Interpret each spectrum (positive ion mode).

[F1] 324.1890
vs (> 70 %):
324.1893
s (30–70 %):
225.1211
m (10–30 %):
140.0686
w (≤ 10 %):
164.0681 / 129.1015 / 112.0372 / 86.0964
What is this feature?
C14H27N3NaO4+; most likely C14H27N3O4 as [M+Na]+. No structure assigned. Eluted at 103 s.
Peak assignments: 86.0964 = C5H12N+ | 112.0372 = C3H7NNaO2+ | 140.0686 = C5H11NNaO2+ | 164.0681 = C7H11NNaO2+ | 225.1211 = C9H18N2NaO3+ (loss of C5H9NO) | 324.1893 = precursor
Ranked candidates for C14H27N3O4 [M+Na]+: Leu-Ala-Val, CC(C)CC(N)C(=O)NC(C)C(=O)NC(C(=O)O)C(C)C (8%) | Ile-Ala-Val, CCC(C)C(N)C(=O)NC(C)C(=O)NC(C(=O)O)C(C)C (7%) | Ala-Leu-Val, CC(C)CC(NC(=O)C(C)N)C(=O)NC(C(=O)O)C(C)C (6%) | Ala-Ile-Val, CCC(C)C(NC(=O)C(C)N)C(=O)NC(C(=O)O)C(C)C (5%) | something else (74%)

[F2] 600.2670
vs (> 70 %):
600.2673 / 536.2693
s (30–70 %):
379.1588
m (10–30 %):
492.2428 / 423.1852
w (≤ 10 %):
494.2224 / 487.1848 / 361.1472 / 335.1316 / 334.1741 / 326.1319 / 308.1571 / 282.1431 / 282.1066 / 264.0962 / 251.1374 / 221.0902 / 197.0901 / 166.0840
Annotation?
C24H43N5NaO9S+; most likely C24H43N5O9S as [M+Na]+. No structure assigned. Class: Polypeptides. Another ion of the same compound would help confirm this. Eluted at 104 s.
Peak assignments: 282.1431 = C11H21N3NaO4+ | 536.2693 = C23H39N5NaO8+ (loss of CH4OS) | 600.2673 = precursor

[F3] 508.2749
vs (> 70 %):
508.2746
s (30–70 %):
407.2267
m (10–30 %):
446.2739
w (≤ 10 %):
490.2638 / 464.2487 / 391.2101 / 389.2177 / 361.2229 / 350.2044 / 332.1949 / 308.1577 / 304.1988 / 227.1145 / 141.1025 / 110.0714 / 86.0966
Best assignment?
C22H39N5NaO7+; most likely C22H39N5O7 as [M+Na]+. No structure assigned. Class: Polypeptides. Eluted at 106 s.
Peak assignments: 86.0966 = C5H12N+ | 110.0714 = C5H8N3+ | 332.1949 = C16H27N3NaO3+ | 407.2267 = C18H32N4NaO5+ | 446.2739 = C21H37N5NaO4+ (loss of CH2O3) | 490.2638 = C22H37N5NaO6+ (loss of H2O) | 508.2746 = precursor

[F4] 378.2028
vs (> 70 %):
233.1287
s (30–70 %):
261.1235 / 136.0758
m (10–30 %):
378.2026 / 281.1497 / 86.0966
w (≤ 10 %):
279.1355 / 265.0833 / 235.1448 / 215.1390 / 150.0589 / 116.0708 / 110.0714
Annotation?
C19H28N3O5+; most likely C19H27N3O5 as [M+H]+. No structure assigned. Eluted at 107 s.
Peak assignments: 86.0966 = C5H12N+ | 116.0708 = C5H10NO2+ | 136.0758 = C8H10NO+ | 215.1390 = C10H19N2O3+ | 233.1287 = C13H17N2O2+ | 235.1448 = C13H19N2O2+ | 261.1235 = C14H17N2O3+ | 281.1497 = C14H21N2O4+ (loss of C5H7NO) | 378.2026 = precursor
Ranked candidates for C19H27N3O5 [M+H]+: Pro-Tyr-Val, CC(C)C(NC(=O)C(Cc1ccc(O)cc1)NC(=O)C1CCCN1)C(=O)O (48%) | something else (52%)

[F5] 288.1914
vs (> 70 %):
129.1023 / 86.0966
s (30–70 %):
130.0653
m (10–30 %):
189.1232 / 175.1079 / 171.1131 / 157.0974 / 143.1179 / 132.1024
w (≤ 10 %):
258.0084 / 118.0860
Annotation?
C13H26N3O4+; most likely C13H25N3O4 as [M+H]+. No structure assigned. Eluted at 111 s.
Peak assignments: 86.0966 = C5H12N+ | 129.1023 = C6H13N2O+ | 130.0653 = C9H8N+ | 132.1024 = C6H14NO2+ | 143.1179 = C7H15N2O+ | 157.0974 = C7H13N2O2+ | 171.1131 = C8H15N2O2+ | 175.1079 = C7H15N2O3+ | 189.1232 = C8H17N2O3+ (loss of C5H9NO)
Ranked candidates for C13H25N3O4 [M+H]+: Gly-Val-Leu, CC(C)CC(NC(=O)C(NC(=O)CN)C(C)C)C(=O)O (10%) | Gly-Leu-Val, CC(C)CC(NC(=O)CN)C(=O)NC(C(=O)O)C(C)C (8%) | Leu-Gly-Val, CC(C)CC(N)C(=O)NCC(=O)NC(C(=O)O)C(C)C (7%) | Gly-Ile-Val, CCC(C)C(NC(=O)CN)C(=O)NC(C(=O)O)C(C)C (6%) | Gly-Val-Ile, CCC(C)C(NC(=O)C(NC(=O)CN)C(C)C)C(=O)O (5%) | something else (64%)

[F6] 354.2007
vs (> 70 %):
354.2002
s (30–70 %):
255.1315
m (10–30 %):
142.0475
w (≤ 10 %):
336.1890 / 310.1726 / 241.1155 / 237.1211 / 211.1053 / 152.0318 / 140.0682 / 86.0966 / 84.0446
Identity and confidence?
C15H29N3NaO5+; most likely C15H29N3O5 as [M+Na]+. No structure assigned. Eluted at 112 s.
Peak assignments: 86.0966 = C5H12N+ | 142.0475 = C4H9NNaO3+ | 152.0318 = C5H7NNaO3+ | 211.1053 = C8H16N2NaO3+ | 237.1211 = C10H18N2NaO3+ | 255.1315 = C10H20N2NaO4+ (loss of C5H9NO) | 310.1726 = C13H25N3NaO4+ (loss of C2H4O) | 354.2002 = precursor

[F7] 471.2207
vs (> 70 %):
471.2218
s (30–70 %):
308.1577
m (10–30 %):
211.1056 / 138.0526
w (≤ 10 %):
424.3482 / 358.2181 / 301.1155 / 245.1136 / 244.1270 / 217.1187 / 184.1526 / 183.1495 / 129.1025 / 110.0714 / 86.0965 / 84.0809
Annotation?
C22H32N4NaO6+; most likely C22H32N4O6 as [M+Na]+. No structure assigned. Class: Polypeptides. Eluted at 113 s.
Peak assignments: 84.0809 = C5H10N+ | 86.0965 = C5H12N+ | 138.0526 = C5H9NNaO2+ | 211.1056 = C8H16N2NaO3+ | 308.1577 = C13H23N3NaO4+ | 471.2218 = precursor

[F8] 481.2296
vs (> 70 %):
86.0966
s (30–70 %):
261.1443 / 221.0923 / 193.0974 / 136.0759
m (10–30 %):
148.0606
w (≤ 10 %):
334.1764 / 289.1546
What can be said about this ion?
C22H33N4O8+; most likely C22H32N4O8 as [M+H]+. No structure assigned. Eluted at 114 s.
Peak assignments: 86.0966 = C5H12N+ | 136.0759 = C8H10NO+ | 148.0606 = C5H10NO4+ | 193.0974 = C10H13N2O2+ | 221.0923 = C11H13N2O3+ | 261.1443 = C11H21N2O5+ | 289.1546 = C16H21N2O3+ | 334.1764 = C17H24N3O4+
Ranked candidates for C22H32N4O8 [M+H]+: CC(C)CC(NC(=O)C(Cc1ccc(O)cc1)NC(=O)CN)C(=O)NC(CCC(=O)O)C(=O)O (in silico) (19%) | CCC(C)C(NC(=O)C(Cc1ccc(O)cc1)NC(=O)CN)C(=O)NC(CCC(=O)O)C(=O)O (in silico) (3%) | something else (78%)

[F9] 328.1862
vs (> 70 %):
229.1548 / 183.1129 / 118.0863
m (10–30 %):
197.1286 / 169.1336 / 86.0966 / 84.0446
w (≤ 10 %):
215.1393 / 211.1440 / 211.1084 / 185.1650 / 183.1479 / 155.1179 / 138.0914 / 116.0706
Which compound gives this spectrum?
C15H26N3O5+; most likely C15H25N3O5 as [M+H]+. No structure assigned. Eluted at 118 s.
Peak assignments: 84.0446 = C4H6NO+ | 86.0966 = C5H12N+ | 116.0706 = C5H10NO2+ | 118.0863 = C5H12NO2+ | 138.0914 = C8H12NO+ | 155.1179 = C8H15N2O+ | 169.1336 = C9H17N2O+ | 183.1129 = C9H15N2O2+ | 185.1650 = C10H21N2O+ | 197.1286 = C10H17N2O2+ | 211.1084 = C10H15N2O3+ | 211.1440 = C11H19N2O2+ | 215.1393 = C10H19N2O3+ | 229.1548 = C11H21N2O3+ (loss of C4H5NO2)
Ranked candidates: CC(C)C(NC(=O)C(NC(=O)C1CCC(=O)N1)C(C)C)C(=O)O as [M+H]+ (in silico) (19%) | Glu-Val-Val, CC(C)C(NC(=O)C(NC(=O)C(N)CCC(=O)O)C(C)C)C(=O)O as [M+H-H2O]+ (3%) | something else (78%)

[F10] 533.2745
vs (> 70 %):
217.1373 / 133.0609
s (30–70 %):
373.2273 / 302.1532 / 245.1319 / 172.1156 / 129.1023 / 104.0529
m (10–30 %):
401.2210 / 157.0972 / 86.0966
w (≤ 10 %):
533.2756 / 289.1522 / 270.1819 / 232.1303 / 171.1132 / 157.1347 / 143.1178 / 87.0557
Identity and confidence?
C22H41N6O7S+; most likely C22H40N6O7S as [M+H]+. No structure assigned. Class: Carboxylic acids and derivatives. Eluted at 120 s.
Peak assignments: 86.0966 = C5H12N+ | 87.0557 = C3H7N2O+ | 104.0529 = C4H10NS+ | 129.1023 = C6H13N2O+ | 133.0609 = C4H9N2O3+ | 157.0972 = C7H13N2O2+ | 172.1156 = C9H18NS+ | 217.1373 = C10H21N2OS+ | 270.1819 = C13H24N3O3+ | 302.1532 = C13H24N3O3S+ | 373.2273 = C17H33N4O3S+ | 401.2210 = C18H33N4O4S+ | 533.2756 = precursor
Ranked candidates for C22H40N6O7S [M+H]+: CSCCC(N)C(=O)NC(CC(C)C)C(=O)NCC(=O)NC(C(=O)NC(CC(N)=O)C(=O)O)C(C)C (in silico) (15%) | something else (85%)

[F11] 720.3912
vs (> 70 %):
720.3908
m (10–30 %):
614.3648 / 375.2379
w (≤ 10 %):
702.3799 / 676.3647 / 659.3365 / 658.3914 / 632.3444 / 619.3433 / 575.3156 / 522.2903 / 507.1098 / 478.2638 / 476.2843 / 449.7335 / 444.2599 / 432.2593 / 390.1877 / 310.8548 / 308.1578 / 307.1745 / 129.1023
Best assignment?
C32H55N7NaO10+; most likely C32H55N7O10 as [M+Na]+. No structure assigned. Class: Polypeptides. Eluted at 122 s.
Peak assignments: 129.1023 = C6H13N2O+ | 575.3156 = C26H44N6NaO7+ | 658.3914 = C31H53N7NaO7+ (loss of CH2O3) | 659.3365 = C30H48N6NaO9+ (loss of C2H7NO) | 702.3799 = C32H53N7NaO9+ (loss of H2O) | 720.3908 = precursor

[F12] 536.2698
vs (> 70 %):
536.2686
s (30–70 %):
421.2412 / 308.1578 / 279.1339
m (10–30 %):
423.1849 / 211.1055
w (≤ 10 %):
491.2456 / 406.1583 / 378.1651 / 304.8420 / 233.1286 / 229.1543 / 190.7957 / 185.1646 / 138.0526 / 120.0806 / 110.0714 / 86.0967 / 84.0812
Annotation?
C23H39N5NaO8+; most likely C23H39N5O8 as [M+Na]+. No structure assigned. Eluted at 135 s.
Peak assignments: 86.0967 = C5H12N+ | 110.0714 = C5H8N3+ | 120.0806 = C8H10N+ | 138.0526 = C5H9NNaO2+ | 185.1646 = C10H21N2O+ | 211.1055 = C8H16N2NaO3+ | 229.1543 = C11H21N2O3+ | 233.1286 = C13H17N2O2+ | 279.1339 = C14H19N2O4+ | 406.1583 = C17H25N3NaO7+ | 421.2412 = C19H34N4NaO5+ | 423.1849 = C17H28N4NaO7+ | 536.2686 = precursor

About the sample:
Acquired on: Q Exactive
Medium: LB agar
Run type: medium control
Study: Pseud Bac timecourse 2
